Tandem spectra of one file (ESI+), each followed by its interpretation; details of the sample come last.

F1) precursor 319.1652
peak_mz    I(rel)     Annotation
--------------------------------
85.0281    100        C4H5O2+
130.0647   90         C9H8N+
176.0701   13         C10H10NO2+
60.0805    13         C3H10N+
319.1646   12         C17H23N2O4+ (precursor)
144.1016   6          C7H14NO2+
57.0334    3
215.0740   3
132.8649   3
53.0052    2
231.1621   2
124.0678   2
54.0096    2
Call: Composition C17H23N2O4+; not identified further. Estimated probability 0.92. Retention time: 6.1 min. CE 35.

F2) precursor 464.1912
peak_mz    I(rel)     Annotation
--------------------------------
203.0697   100        C12H11O3+
288.1590   79         C17H22NO3+
137.0593   20         C8H9O2+
464.1904   7          C23H30NO9+ (precursor)
112.0753   6          C6H10NO+
175.0749   5          C11H11O2+
84.0805    3
184.0729   3
171.0436   3
143.0488   3
86.0961    3
161.0592   2
69.0696    2
160.0515   2
85.0280    1
147.0802   1
151.0987   1
115.0538   1
Call: Composition C23H30NO9+; not identified further. Likely class: Organooxygen compounds. Estimated probability 1.00. Retention time: 6.1 min. CE 35.

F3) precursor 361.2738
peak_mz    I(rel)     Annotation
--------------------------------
81.0695    100        C6H9+
91.0539    84         C7H7+
79.0540    84         C6H7+
67.0540    79         C5H7+
105.0696   79         C8H9+
119.0850   77         C9H11+
55.0540    66         C4H7+
107.0851   64         C8H11+
93.0696    63         C7H9+
133.1010   50         C10H13+
97.0641    45         C6H9O+
117.0694   42         C9H9+
314.9586   40
93.0900    38
131.1751   36
341.7807   36
141.9876   35
195.1128   35
91.0818    35
54.9227    33
Call: Composition C23H37O3+; not identified further. Estimated probability 1.00. Retention time: 6.2 min. CE 35.
Chance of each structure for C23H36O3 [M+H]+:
  Drostanolone propionate, CCC(=O)OC1CCC2C3CCC4CC(=O)C(C)CC4(C)C3CCC12C 0.17
  other 0.83

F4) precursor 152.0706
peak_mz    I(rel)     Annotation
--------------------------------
107.0726   100        C7H9N+•
152.0701   83         C8H10NO2+ (precursor)
58.0648    60
59.0727    43
110.0345   27
43.0289    20
106.0648   19         C7H8N+ (CH2O2 lost)
135.0300   17
55.0289    16
134.0598   15         C8H8NO+ (H2O lost)
108.0806   14         C7H10N+ (CO2 lost)
124.0755   13         C7H10NO+ (CO lost)
45.0333    12         C2H5O+
67.0540    11         C5H7+ (C3H3NO2 lost)
128.0451   7
Call: Composition C8H10NO2+; not identified further. Likely class: Pyridines and derivatives. Estimated probability 1.00. Retention time: 6.1 min. CE 35.

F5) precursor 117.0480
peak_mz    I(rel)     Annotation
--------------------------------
59.0601    100        C2H7N2+ (C2H2S lost)
42.0336    31         C2H4N+ (C2H5NS lost)
89.0164    3
102.0242   3
117.0478   3          C4H9N2S+ (precursor)
43.0289    1
54.0337    1
Call: Composition C4H9N2S+; not identified further. Estimated probability 0.95. Retention time: 6.1 min. CE 35.

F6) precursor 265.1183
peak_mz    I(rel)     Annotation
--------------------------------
130.0496   100        C5H8NO3+
84.0442    69         C4H6NO+
91.0540    50         C7H7+
150.0993   31
88.0755    20
149.0960   17
136.0755   15         C8H10NO+
129.0656   11         C5H9N2O2+
83.0601    11         C4H7N2+
89.0788    8
147.0763   8          C5H11N2O3+
128.1068   8
129.1102   7
122.0679   7
121.0646   7
59.0601    5
101.0708   4          C4H9N2O+
70.0648    4
102.0547   3          C4H8NO2+
109.0646   2
148.0866   2
165.1131   1
124.0867   1
178.0943   1
171.0764   1
110.0679   1
Call: C13H16N2O4, [M+H]+: Phenylacetylglutamine or an isomer (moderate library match). OC(=O)C(CCC(=N)O)N=C(O)Cc1ccccc1. Retention time: 6.1 min. CE 35.

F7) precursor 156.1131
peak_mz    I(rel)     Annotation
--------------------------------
97.0756    100        C5H9N2+ (C2H5NO lost)
114.1021   44         C5H12N3+ (C2H2O lost)
156.1128   29         C7H14N3O+ (precursor)
80.0491    26         C5H6N+ (C2H8N2O lost)
58.0648    16         C3H8N+ (C4H6N2O lost)
68.0492    15         C4H6N+ (C3H8N2O lost)
70.0648    15         C4H8N+ (C3H6N2O lost)
111.0914   9          C6H11N2+ (CH3NO lost)
44.0493    9          C2H6N+
82.0524    7
43.0177    5          C2H3O+
53.0663    4
Call: Composition C7H14N3O+; not identified further. Estimated probability 0.98. Retention time: 6.0 min. CE 35.

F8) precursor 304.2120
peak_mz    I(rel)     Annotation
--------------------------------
85.0281    100        C4H5O2+
60.0805    11         C3H10N+
304.2114   8          C15H30NO5+ (precursor)
145.0490   4          C6H9O4+
55.0541    4
144.1019   3
97.1011    3
83.0853    2
103.0387   2
125.0957   2
184.9135   2
279.2499   2
53.0723    2
Call: Level 3: CAR 8:0;O | C15H29NO5 | [M+H]+. Retention time: 6.0 min. CE 35.

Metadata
Sample origin: Homo sapiens
Acquired on: Thermo Orbitrap Fusion Lumos Tribrid
Method: HILIC positive
Treatment: CD19 CAR T cell therapy
Time: day 28 after CAR T infusion
Clinical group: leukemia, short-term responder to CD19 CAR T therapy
Material: bone marrow serum
Sample: outcome: Short term responders
Dataset: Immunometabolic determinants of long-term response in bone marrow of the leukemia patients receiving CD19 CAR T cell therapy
